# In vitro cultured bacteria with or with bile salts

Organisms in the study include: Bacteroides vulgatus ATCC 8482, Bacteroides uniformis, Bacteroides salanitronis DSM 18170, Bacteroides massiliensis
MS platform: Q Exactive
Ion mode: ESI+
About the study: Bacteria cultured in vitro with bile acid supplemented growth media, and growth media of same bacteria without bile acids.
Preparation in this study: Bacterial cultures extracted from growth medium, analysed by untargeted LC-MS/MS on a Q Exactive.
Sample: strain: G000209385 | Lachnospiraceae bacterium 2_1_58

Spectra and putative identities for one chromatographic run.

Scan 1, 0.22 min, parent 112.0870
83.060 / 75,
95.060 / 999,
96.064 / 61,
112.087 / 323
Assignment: Fragments: 95.060 C5H7N2+, 83.060 C4H7N2+. [M+H]+ of C5H9N3: Histamine, NCCc1c[nH]cn1. Likely class: Organonitrogen compounds.
Structure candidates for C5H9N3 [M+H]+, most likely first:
Histamine, NCCc1c[nH]cn1 0.97
other 0.03

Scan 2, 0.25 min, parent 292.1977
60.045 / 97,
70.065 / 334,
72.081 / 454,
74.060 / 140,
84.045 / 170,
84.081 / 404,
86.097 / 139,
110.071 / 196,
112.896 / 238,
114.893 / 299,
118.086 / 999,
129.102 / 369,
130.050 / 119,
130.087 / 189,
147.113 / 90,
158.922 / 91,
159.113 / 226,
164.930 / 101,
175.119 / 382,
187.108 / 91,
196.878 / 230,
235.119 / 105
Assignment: Composition C11H26N5O4+; not identified further. This ion alone may not settle the call.

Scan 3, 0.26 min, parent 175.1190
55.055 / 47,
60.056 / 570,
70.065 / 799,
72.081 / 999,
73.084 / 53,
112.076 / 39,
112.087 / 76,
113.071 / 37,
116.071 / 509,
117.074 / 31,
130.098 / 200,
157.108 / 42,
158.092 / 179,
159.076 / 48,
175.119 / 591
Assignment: Level 2: Arginine | C6H14N4O2 | [M+H]+ | NC(CCCNC(=N)N)C(=O)O. Compound class: Organic acids and derivatives / Carboxylic acids and derivatives. Possibly an in-source product of 2.

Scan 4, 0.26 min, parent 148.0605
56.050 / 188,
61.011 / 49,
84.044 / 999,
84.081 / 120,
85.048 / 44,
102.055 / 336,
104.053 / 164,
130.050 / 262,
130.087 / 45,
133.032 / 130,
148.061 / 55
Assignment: Fragments: 130.050 C5H8NO3+, 102.055 C4H8NO2+, 84.044 C4H6NO+. Composition C5H10NO4+; not identified further. Likely class: Carboxylic acids and derivatives.

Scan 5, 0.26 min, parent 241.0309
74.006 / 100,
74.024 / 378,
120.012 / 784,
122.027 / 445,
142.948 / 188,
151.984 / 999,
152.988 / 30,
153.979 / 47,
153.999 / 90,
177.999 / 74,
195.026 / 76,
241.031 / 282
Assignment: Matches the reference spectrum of Cystine. Formula C6H12N2O4S2, ion [M+H]+, structure NC(CSSCC(N)C(=O)O)C(=O)O. (Carboxylic acids and derivatives)

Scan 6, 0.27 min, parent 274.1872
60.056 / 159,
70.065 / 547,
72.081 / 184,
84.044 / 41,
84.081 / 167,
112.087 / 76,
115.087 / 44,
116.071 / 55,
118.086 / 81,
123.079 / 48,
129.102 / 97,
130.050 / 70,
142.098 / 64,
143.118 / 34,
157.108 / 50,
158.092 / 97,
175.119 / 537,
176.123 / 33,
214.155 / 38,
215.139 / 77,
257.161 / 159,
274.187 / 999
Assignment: Fragment formulas: 175.119 C6H15N4O2+, 72.081 C4H10N+, 70.065 C4H8N+. Ion C11H24N5O3+, likely [M+H]+ of C11H23N5O3; structure open. Likely class: Carboxylic acids and derivatives.
Structure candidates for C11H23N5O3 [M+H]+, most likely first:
Arg-Val, CC(C)C(NC(=O)C(N)CCCNC(=N)N)C(=O)O 0.07
Valylarginine, CC(C)C(N)C(=O)NC(CCCNC(=N)N)C(=O)O 0.04
other 0.89

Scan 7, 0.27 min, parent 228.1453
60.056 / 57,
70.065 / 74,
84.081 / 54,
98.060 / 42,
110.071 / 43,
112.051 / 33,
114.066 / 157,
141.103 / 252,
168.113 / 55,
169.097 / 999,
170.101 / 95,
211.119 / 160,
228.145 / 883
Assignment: Peaks explained: 169.097 C8H13N2O2+, 141.103 C7H13N2O+. Ion C9H18N5O2+, likely [M+H]+ of C9H17N5O2; structure open. Likely class: Carboxylic acids and derivatives.
Structure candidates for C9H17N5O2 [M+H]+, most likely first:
CC1NC(=O)C(CCCNC(=N)N)NC1=O (in silico) 0.15
CCN1C(=O)NC(=O)C1CCCN=C(N)N 0.03
other 0.82

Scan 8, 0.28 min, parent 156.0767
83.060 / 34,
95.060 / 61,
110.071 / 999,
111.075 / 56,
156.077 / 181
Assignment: Fragment formulas: 110.071 C5H8N3+, 95.060 C5H7N2+, 83.060 C4H7N2+. Level 2: histidine | C6H9N3O2 | [M+H]+ | NC(Cc1c[nH]cn1)C(=O)O. (Carboxylic acids and derivatives)

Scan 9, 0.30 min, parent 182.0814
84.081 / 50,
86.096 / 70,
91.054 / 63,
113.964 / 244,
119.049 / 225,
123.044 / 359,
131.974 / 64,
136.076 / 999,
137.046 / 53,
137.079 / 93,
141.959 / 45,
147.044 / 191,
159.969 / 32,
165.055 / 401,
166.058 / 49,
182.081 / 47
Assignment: Main product ions: 165.055 C9H9O3+, 136.076 C8H10NO+, 123.044 C7H7O2+, 119.049 C8H7O+. Level 3: C9H11NO3 | [M+H]+ | Tyrosine or isomer | NC(Cc1ccc(O)cc1)C(=O)O. Belongs to Organic acids and derivatives > Carboxylic acids and derivatives.

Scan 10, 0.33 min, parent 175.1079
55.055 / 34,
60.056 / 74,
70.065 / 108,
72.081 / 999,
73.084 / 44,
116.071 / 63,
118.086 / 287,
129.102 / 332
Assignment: Fragment formulas: 129.102 C6H13N2O+, 118.086 C5H12NO2+, 72.081 C4H10N+. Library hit: Gly-Val; C7H14N2O3; [M+H]+; CC(C)C(NC(=O)CN)C(=O)O. (Organic acids and derivatives > Carboxylic acids and derivatives)

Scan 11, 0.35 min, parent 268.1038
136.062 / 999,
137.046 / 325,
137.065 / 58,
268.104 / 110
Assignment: Fragment formulas: 137.046 C5H5N4O+, 136.062 C5H6N5+. [M+H]+ of C10H13N5O4: Adenosine, Nc1ncnc2c1ncn2C1OC(CO)C(O)C1O. Likely class: Purine nucleosides.
Structure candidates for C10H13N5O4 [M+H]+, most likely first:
Adenosine, Nc1ncnc2c1ncn2C1OC(CO)C(O)C1O 0.92
other 0.08

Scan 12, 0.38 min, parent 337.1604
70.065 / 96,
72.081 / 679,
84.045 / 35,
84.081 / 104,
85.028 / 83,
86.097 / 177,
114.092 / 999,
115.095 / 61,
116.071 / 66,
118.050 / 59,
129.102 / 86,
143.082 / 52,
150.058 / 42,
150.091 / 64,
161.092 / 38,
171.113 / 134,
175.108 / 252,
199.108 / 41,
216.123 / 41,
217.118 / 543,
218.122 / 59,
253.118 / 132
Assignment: Peaks explained: 114.092 C6H12NO+, 72.081 C4H10N+. Ion C13H25N2O8+, likely [M+H]+ of C13H24N2O8; structure open. Likely class: Carboxylic acids and derivatives.
